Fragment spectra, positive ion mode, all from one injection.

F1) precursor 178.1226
58.0656|19 [C3H8N+], 88.0217|2, 90.9477|2, 91.0542|11 [C7H7+], 119.0493|47 [C8H7O+], 120.0526|2,
128.9509|9, 146.9614|5, 155.9744|2, 178.1227|100 [C11H16NO+ precursor]
Assignment: The ion is C11H16NO+. Retention time: 724 s.
Possible structures for C11H16NO [M]+ (probability): (3-formylphenyl)methyl-trimethylazanium, C[N+](C)(C)Cc1cccc(C=O)c1 34%; (2-formylphenyl)methyl-trimethylazanium, C[N+](C)(C)Cc1ccccc1C=O 27%; trimethyl(phenacyl)azanium, C[N+](C)(C)CC(=O)c1ccccc1 16%; (4-formylphenyl)methyl-trimethylazanium, C[N+](C)(C)Cc1ccc(C=O)cc1 4%; something else 19%

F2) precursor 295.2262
71.0858|37 [C5H11+], 81.0700|35 [C6H9+], 93.0700|36 [C7H9+], 95.0856|27 [C7H11+], 99.0805|31 [C6H11O+], 107.0857|26 [C8H11+],
121.1012|30 [C9H13+], 135.1170|35 [C10H15+], 179.1431|100 [C12H19O+], 277.2155|27 [C18H29O2+]
Assignment: [M+H]+ of FA 18:3;O, C18H30O3; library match, given at the level the spectrum supports. The places of the oxygens and of any double bond are not determined. Belongs to fatty acid. Retention time: 731 s.

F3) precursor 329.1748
57.0704|23 [C4H9+], 85.0649|24 [C5H9O+], 153.1276|29 [C10H17O+], 157.1012|8 [C12H13+], 177.0548|78 [C10H9O3+], 227.0707|8 [C14H11O3+],
229.0861|100 [C14H13O3+], 230.0896|11, 245.0811|8 [C14H13O4+], 245.1172|24 [C15H17O3+]
Assignment: The ion is C20H25O4+. Class: Coumarins and derivatives. Retention time: 731 s.

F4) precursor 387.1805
199.0754|13 [C13H11O2+], 227.0705|47 [C14H11O3+], 255.0649|15 [C15H11O4+], 285.0755|26 [C16H13O5+], 286.0827|23 [C16H14O5+•], 287.0908|39 [C16H15O5+],
317.1019|23 [C17H17O6+], 325.1433|41 [C20H21O4+], 357.1700|17 [C21H25O5+], 387.1805|100 [C22H27O6+ precursor]
Assignment: The ion is C22H27O6+. Class: Tannins. Retention time: 733 s.

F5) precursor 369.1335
131.0492|42 [C9H7O+], 135.0441|25 [C8H7O2+], 205.0496|46 [C11H9O4+], 217.0497|18 [C12H9O4+], 223.0603|22 [C11H11O5+], 309.1120|45 [C19H17O4+],
310.1182|15, 321.1119|100 [C20H17O4+], 322.1158|13, 336.1356|19
Assignment: Best ion formula, uncertain: C21H21O6+. Retention time: 734 s.

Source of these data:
Acquired on: Q-Exactive plus
Dose: concentration level 1
Method: MS1 resolution 35K, TOP4
Run type: standard
Material: NIH standard mixture
Study: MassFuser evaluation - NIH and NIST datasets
